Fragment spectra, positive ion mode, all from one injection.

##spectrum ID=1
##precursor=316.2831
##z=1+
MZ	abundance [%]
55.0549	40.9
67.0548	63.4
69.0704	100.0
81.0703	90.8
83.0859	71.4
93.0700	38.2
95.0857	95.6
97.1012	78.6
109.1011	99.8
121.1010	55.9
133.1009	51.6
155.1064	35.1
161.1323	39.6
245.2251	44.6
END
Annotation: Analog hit: MG 18:2 | [M+NH4]+ | delta -56.0262 | -C3H4O. Ion C18H38NO3+, neutral C18H34O3. Treat the relationship as a lead only. RT = 10.7 min.
Peaks:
- 245.2251 C18H29+ (loss of H9NO3)
- 161.1323 C12H17+ (loss of C6H21NO3)
- 133.1009 C10H13+ (loss of C8H25NO3)
- 121.1010 C9H13+ (loss of C9H25NO3)
- 109.1011 C8H13+
- 97.1012 C7H13+
- 95.0857 C7H11+
- 93.0700 C7H9+
- 83.0859 C6H11+
- 81.0703 C6H9+
- 55.0549 C4H7+

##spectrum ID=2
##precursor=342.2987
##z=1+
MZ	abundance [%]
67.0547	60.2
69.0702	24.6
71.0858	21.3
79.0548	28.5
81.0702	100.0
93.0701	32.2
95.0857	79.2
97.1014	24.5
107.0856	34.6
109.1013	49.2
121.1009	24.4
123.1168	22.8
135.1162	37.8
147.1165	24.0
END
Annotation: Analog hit: MG 18:2 | [M+NH4]+ | delta -30.0106 | -CH2O. Ion C20H40NO3+, neutral C20H36O3. The link is tentative. RT = 11.5 min.
Peaks:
- 147.1165 C11H15+ (loss of C9H25NO3)
- 135.1162 C10H15+
- 123.1168 C9H15+
- 121.1009 C9H13+
- 109.1013 C8H13+
- 107.0856 C8H11+
- 97.1014 C7H13+
- 95.0857 C7H11+
- 93.0701 C7H9+
- 81.0702 C6H9+
- 79.0548 C6H7+
- 71.0858 C5H11+
- 69.0702 C5H9+
- 67.0547 C5H7+

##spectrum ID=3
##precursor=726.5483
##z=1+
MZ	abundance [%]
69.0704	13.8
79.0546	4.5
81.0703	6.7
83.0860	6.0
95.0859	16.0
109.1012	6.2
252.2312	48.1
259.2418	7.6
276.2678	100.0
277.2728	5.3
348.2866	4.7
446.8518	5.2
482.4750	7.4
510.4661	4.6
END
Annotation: Likely formula C41H75NO9 ([M+H]+, ion C41H76NO9+). RT = 13.8 min.
Peaks:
- 276.2678 C19H34N+
- 259.2418 C19H31+
- 252.2312 C16H30NO+
- 109.1012 C8H13+
- 95.0859 C7H11+
- 83.0860 C6H11+
- 81.0703 C6H9+
- 79.0546 C6H7+
- 69.0704 C5H9+

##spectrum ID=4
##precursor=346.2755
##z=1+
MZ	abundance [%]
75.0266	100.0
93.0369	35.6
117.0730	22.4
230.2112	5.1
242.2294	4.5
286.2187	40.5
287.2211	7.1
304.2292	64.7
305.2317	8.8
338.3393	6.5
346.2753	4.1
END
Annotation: Best formula C19H39NO2S as [M+H]+; not identified further. RT = 13.8 min.
Peaks:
- 346.2753 C19H40NO2S+ precursor
- 304.2292 C16H34NO2S+ (loss of C3H6)
- 286.2187 C16H32NOS+ (loss of C3H8O)
- 230.2112 C13H28NO2+ (loss of C6H12S)
- 117.0730 C6H13S+
- 93.0369 C3H9OS+
- 75.0266 C3H7S+

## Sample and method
The study covers: Bacteria, Fungi
MS platform: Q Exactive Plus
Setting: high humidity chamber (94% relative humidity)
Material: building material coupon swab
Data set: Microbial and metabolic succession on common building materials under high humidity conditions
